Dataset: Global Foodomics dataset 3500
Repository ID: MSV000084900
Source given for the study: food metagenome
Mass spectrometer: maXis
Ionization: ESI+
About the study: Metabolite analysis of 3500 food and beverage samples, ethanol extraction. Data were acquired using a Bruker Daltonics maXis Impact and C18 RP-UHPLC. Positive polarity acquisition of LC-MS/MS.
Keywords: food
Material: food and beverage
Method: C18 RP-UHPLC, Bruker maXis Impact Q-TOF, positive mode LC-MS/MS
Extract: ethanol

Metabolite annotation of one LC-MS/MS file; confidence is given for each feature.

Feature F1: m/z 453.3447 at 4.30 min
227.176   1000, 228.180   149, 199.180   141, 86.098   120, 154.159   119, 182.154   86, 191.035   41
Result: Unassigned.

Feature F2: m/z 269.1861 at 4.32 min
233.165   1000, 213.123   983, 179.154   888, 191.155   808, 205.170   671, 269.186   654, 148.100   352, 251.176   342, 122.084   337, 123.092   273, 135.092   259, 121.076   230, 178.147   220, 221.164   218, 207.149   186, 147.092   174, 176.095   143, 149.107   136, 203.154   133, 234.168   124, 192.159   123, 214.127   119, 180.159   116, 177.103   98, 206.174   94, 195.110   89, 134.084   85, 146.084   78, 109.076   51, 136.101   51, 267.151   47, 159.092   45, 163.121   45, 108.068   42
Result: Ion C14H25N2O3+, likely [M+H]+ of C14H24N2O3; structure open. Likely class: Diazines. (p = 0.99).
Fragment ions: 269.186 precursor | 251.176 C14H23N2O2+ loss of H2O | 233.165 C14H21N2O+ loss of 2 H2O | 221.164 C13H21N2O+ loss of CH4O2 | 213.123 C10H17N2O3+ loss of C4H8 | 207.149 C12H19N2O+ loss of C2H6O2 | 205.170 C13H21N2+ loss of CH2O2 + H2O | 203.154 C13H19N2+ loss of CH6O3 | 191.155 C12H19N2+ loss of C2H6O3 | 179.154 C11H19N2+ loss of C3H6O3 | 178.147 C11H18N2+• | 149.107 C9H13N2+ | 148.100 C9H12N2+• | 147.092 C9H11N2+ | 135.092 C8H11N2+ | 123.092 C7H11N2+ | 122.084 C7H10N2+• | 121.076 C7H9N2+ | 109.076 C6H9N2+

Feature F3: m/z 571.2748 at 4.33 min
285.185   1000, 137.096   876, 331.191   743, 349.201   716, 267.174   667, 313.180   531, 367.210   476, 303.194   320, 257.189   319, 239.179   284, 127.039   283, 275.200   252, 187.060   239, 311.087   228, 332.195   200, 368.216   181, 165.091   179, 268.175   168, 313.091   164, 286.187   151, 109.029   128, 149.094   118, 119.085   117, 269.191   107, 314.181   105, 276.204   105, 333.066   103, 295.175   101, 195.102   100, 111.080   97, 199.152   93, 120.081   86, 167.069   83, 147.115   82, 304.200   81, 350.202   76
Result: Ion C28H43O12+, likely [M+H]+ of C28H42O12; structure open. (p = 0.94).
Fragment ions: 349.201 C20H29O5+ | 331.191 C20H27O4+ | 313.180 C20H25O3+ | 295.175 C13H27O7+ | 285.185 C19H25O2+ | 269.191 C19H25O+ | 267.174 C19H23O+ | 195.102 C11H15O3+ | 187.060 C8H11O5+ | 165.091 C10H13O2+ | 137.096 C9H13O+ | 127.039 C6H7O3+ | 119.085 C9H11+ | 111.080 C7H11O+ | 109.029 C6H5O2+

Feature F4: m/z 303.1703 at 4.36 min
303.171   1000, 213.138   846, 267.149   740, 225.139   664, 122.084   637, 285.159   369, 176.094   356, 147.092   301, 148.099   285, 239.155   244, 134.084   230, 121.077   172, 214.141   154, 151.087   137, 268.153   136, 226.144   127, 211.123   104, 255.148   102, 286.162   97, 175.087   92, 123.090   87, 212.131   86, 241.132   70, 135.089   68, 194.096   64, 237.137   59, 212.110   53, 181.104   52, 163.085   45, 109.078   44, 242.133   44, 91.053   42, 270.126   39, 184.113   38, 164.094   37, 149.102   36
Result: Ion C17H23N2O3+, likely [M+H]+ of C17H22N2O3; structure open. (p = 0.95).
Fragment ions: 303.171 precursor | 285.159 C17H21N2O2+ loss of H2O | 267.149 C17H19N2O+ loss of 2 H2O | 239.155 C16H19N2+ loss of CH2O2 + H2O | 225.139 C15H17N2+ loss of C2H6O3 | 213.138 C14H17N2+ loss of C3H6O3 | 212.131 C14H16N2+• | 211.123 C14H15N2+ loss of C3H8O3 | 194.096 C14H12N+ | 176.094 C10H12N2O+• | 175.087 C10H11N2O+ | 151.087 C8H11N2O+ | 148.099 C9H12N2+• | 147.092 C9H11N2+ | 134.084 C8H10N2+• | 122.084 C7H10N2+• | 121.077 C7H9N2+

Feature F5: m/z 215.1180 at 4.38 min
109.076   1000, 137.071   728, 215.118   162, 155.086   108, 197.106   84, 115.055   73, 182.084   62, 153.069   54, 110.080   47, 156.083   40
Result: Ion C13H15N2O+, likely [M+H]+ of C13H14N2O; structure open. (p = 0.98).
Possible structures for C13H14N2O [M+H]+ (probability): Butrepyrazinone, Cc1nc(Cc2ccccc2)c(=O)[nH]c1C (0.17) | something else (0.83)
Fragment ions: 215.118 precursor | 155.086 C12H11+ loss of CH4N2O | 153.069 C12H9+ loss of CH6N2O | 137.071 C7H9N2O+ loss of C6H6 | 115.055 C9H7+ | 109.076 C6H9N2+

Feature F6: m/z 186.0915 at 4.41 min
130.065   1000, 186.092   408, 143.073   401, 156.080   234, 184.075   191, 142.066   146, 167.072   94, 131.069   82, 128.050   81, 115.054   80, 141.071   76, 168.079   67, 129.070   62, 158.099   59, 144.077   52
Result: Composition C12H12NO+; not identified further. (p = 1.00).
Fragment ions: 186.092 precursor | 156.080 C11H10N+ loss of CH2O | 143.073 C10H9N+• | 142.066 C10H8N+ loss of C2H4O | 141.071 C11H9+ loss of CH3NO | 130.065 C9H8N+ loss of C3H4O | 129.070 C10H9+ loss of C2H3NO | 128.050 C9H6N+ loss of C3H6O | 115.054 C9H7+ loss of C3H5NO

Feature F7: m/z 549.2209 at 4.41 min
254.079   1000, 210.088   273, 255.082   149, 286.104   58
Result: Unknown.

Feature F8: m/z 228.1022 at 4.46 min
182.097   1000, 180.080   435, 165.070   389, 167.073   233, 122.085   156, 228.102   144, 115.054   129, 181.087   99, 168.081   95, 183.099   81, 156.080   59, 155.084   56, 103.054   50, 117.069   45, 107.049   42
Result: Ion C14H14NO2+, likely [M+H]+ of C14H13NO2; structure open. (p = 0.97).
Fragment ions: 228.102 precursor | 182.097 C13H12N+ loss of CH2O2 | 180.080 C13H10N+ loss of CH4O2 | 168.081 C12H10N+ loss of C2H4O2 | 167.073 C12H9N+• | 165.070 C13H9+ loss of CH5NO2 | 156.080 C11H10N+ loss of C3H4O2 | 117.069 C9H9+ | 115.054 C9H7+ | 107.049 C7H7O+ | 103.054 C8H7+

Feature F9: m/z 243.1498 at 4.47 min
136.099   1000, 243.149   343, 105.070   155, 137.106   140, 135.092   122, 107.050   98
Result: Ion C15H19N2O+, likely [M+H]+ of C15H18N2O; structure open. (p = 0.98).
Fragment ions: 243.149 precursor | 136.099 C8H12N2+• | 135.092 C8H11N2+ | 107.050 C7H7O+ | 105.070 C8H9+

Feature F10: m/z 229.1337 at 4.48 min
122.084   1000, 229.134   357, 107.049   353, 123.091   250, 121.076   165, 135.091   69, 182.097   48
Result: Ion C14H17N2O+, likely [M+H]+ of C14H16N2O; structure open. (p = 0.99).
Fragment ions: 229.134 precursor | 182.097 C13H12N+ loss of CH5NO | 135.091 C8H11N2+ loss of C6H6O | 122.084 C7H10N2+• | 121.076 C7H9N2+ | 107.049 C7H7O+

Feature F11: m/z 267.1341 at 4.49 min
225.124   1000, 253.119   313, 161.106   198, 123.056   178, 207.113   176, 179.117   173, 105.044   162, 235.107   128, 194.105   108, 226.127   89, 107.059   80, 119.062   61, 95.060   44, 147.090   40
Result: Ion C13H19N2O4+, likely [M+H]+ of C13H18N2O4; structure open. Likely class: Carboxylic acids and derivatives. (p = 0.96).
Possible structures for C13H18N2O4 [M+H]+ (probability): COC(=O)c1cc(NC(CC(C)C)C(=O)O)ccn1 (0.20) | COC(=O)c1ccc(NC(CC(C)C)C(=O)O)cn1 (in silico) (0.17) | something else (0.63)
Fragment ions: 253.119 C12H17N2O4+ loss of CH2 | 235.107 C12H15N2O3+ loss of CH4O | 225.124 C11H17N2O3+ loss of C2H2O | 207.113 C11H15N2O2+ loss of C2H4O2 | 194.105 C10H14N2O2+• | 123.056 C6H7N2O+ | 105.044 C6H5N2+ | 95.060 C5H7N2+

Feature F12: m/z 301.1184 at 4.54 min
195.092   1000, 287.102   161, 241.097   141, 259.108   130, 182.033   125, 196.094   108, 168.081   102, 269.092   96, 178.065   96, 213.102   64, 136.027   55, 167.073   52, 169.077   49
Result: Ion C16H17N2O4+, likely [M+H]+ of C16H16N2O4; structure open. Likely class: Carboxylic acids and derivatives. (p = 0.99).
Possible structures for C16H16N2O4 [M+H]+ (probability): COC(=O)c1ccc(NC(Cc2ccccc2)C(=O)O)cn1 (in silico) (0.22) | something else (0.78)
Fragment ions: 287.102 C15H15N2O4+ loss of CH2 | 269.092 C15H13N2O3+ loss of CH4O | 259.108 C14H15N2O3+ loss of C2H2O | 241.097 C14H13N2O2+ loss of C2H4O2 | 195.092 C13H11N2+ | 182.033 C7H6N2O4+• | 178.065 C13H8N+ | 168.081 C12H10N+
